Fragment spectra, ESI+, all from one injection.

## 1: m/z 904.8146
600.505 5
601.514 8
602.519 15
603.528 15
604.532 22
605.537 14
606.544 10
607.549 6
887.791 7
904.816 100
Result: The ion is best explained as C60H106NO4+. tR 10.5 min.
Peaks:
m/z 601.514 C39H69O4+
m/z 602.519 C38H68NO4+
m/z 604.532 C38H70NO4+
m/z 605.537 C38H71NO4+•
m/z 606.544 C38H72NO4+
m/z 607.549 C42H71O2+
m/z 887.791 C60H103O4+ loss of NH3
m/z 904.816 C60H106NO4+ precursor

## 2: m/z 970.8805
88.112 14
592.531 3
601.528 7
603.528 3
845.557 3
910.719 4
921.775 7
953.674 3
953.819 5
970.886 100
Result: Composition C62H116NO6+; not identified further. Likely class: Glycerolipids. tR 10.5 min.
Peaks:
m/z 592.531 C37H70NO4+
m/z 970.886 C62H116NO6+ precursor

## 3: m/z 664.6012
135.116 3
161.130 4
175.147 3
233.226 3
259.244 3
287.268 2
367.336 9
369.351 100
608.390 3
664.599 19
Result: CE 18:3, C45H74O2, [M+NH4]+; cholesteryl ester by its class-specific fragments. Double-bond position and branching are not determined. tR 10.6 min.
Peaks:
m/z 367.336 C27H43+
m/z 369.351 C27H45+
m/z 664.599 C45H78NO2+ precursor

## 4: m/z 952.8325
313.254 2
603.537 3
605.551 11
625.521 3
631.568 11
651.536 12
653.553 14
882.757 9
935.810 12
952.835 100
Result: Composition C61H110NO6+; not identified further. Likely class: Glycerolipids. tR 10.6 min.
Peaks:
m/z 313.254 C22H33O+
m/z 605.551 C39H73O4+
m/z 625.521 C41H69O4+
m/z 631.568 C41H75O4+
m/z 651.536 C43H71O4+
m/z 653.553 C43H73O4+
m/z 882.757 C56H100NO6+ loss of C5H10
m/z 935.810 C61H107O6+ loss of NH3
m/z 952.835 C61H110NO6+ precursor

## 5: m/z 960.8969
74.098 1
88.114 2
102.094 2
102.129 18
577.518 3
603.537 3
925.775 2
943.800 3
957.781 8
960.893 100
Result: Composition C61H118NO6+; not identified further. Likely class: Glycerolipids. tR 10.6 min.
Peaks:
m/z 577.518 C37H69O4+
m/z 603.537 C39H71O4+
m/z 960.893 C61H118NO6+ precursor

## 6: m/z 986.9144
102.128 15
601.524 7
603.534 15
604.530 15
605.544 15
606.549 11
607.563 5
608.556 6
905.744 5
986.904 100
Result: Composition C63H120NO6+; not identified further. Likely class: Glycerolipids. tR 10.7 min.
Peaks:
m/z 603.534 C39H71O4+
m/z 604.530 C38H70NO4+
m/z 606.549 C38H72NO4+
m/z 607.563 C39H75O4+
m/z 986.904 C63H120NO6+ precursor

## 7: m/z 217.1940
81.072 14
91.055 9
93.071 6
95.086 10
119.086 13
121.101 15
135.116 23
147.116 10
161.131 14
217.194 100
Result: Composition C16H25+; not identified further. tR 10.9 min.
Peaks:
m/z 91.055 C7H7+
m/z 95.086 C7H11+
m/z 119.086 C9H11+ loss of C7H14
m/z 121.101 C9H13+ loss of C7H12
m/z 135.116 C10H15+ loss of C6H10
m/z 147.116 C11H15+ loss of C5H10
m/z 217.194 C16H25+ precursor

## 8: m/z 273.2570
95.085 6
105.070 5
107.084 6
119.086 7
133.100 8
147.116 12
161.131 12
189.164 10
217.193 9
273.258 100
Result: Composition C20H33+; not identified further. tR 10.9 min.
Peaks:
m/z 95.085 C7H11+
m/z 105.070 C8H9+
m/z 107.084 C8H11+
m/z 119.086 C9H11+
m/z 133.100 C10H13+
m/z 147.116 C11H15+
m/z 161.131 C12H17+
m/z 189.164 C14H21+ loss of C6H12
m/z 217.193 C16H25+ loss of C4H8
m/z 273.258 C20H33+ precursor

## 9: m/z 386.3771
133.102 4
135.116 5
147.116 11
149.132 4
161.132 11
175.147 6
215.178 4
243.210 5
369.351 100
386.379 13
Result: Composition C27H48N+; not identified further. Likely class: Steroids and steroid derivatives. tR 10.9 min.
Peaks:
m/z 133.102 C10H13+
m/z 135.116 C10H15+
m/z 147.116 C11H15+
m/z 161.132 C12H17+
m/z 175.147 C13H19+
m/z 215.178 C16H23+
m/z 243.210 C18H27+
m/z 369.351 C27H45+ loss of NH3
m/z 386.379 C27H48N+ precursor

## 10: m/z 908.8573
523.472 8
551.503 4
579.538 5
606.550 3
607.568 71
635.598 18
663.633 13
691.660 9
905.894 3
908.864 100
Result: Best ion formula, uncertain: C57H114NO6+. tR 11.3 min.
Peaks:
m/z 523.472 C33H63O4+
m/z 551.503 C35H67O4+
m/z 579.538 C37H71O4+
m/z 607.568 C39H75O4+
m/z 635.598 C41H79O4+
m/z 663.633 C43H83O4+
m/z 691.660 C45H87O4+
m/z 908.864 C57H114NO6+ precursor

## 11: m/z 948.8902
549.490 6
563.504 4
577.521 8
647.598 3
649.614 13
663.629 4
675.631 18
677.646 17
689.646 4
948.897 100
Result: Best ion formula, uncertain: C60H118NO6+. tR 11.4 min.
Peaks:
m/z 549.490 C35H65O4+
m/z 563.504 C36H67O4+
m/z 577.521 C37H69O4+
m/z 647.598 C42H79O4+
m/z 649.614 C42H81O4+
m/z 663.629 C43H83O4+
m/z 675.631 C44H83O4+
m/z 677.646 C44H85O4+
m/z 689.646 C45H85O4+
m/z 948.897 C60H118NO6+ precursor

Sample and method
Source: Homo sapiens
Preparation in this study: Serum lipid extraction.
Method: LC-QTOF positive mode
Clinical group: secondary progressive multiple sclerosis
Material: serum
Dataset: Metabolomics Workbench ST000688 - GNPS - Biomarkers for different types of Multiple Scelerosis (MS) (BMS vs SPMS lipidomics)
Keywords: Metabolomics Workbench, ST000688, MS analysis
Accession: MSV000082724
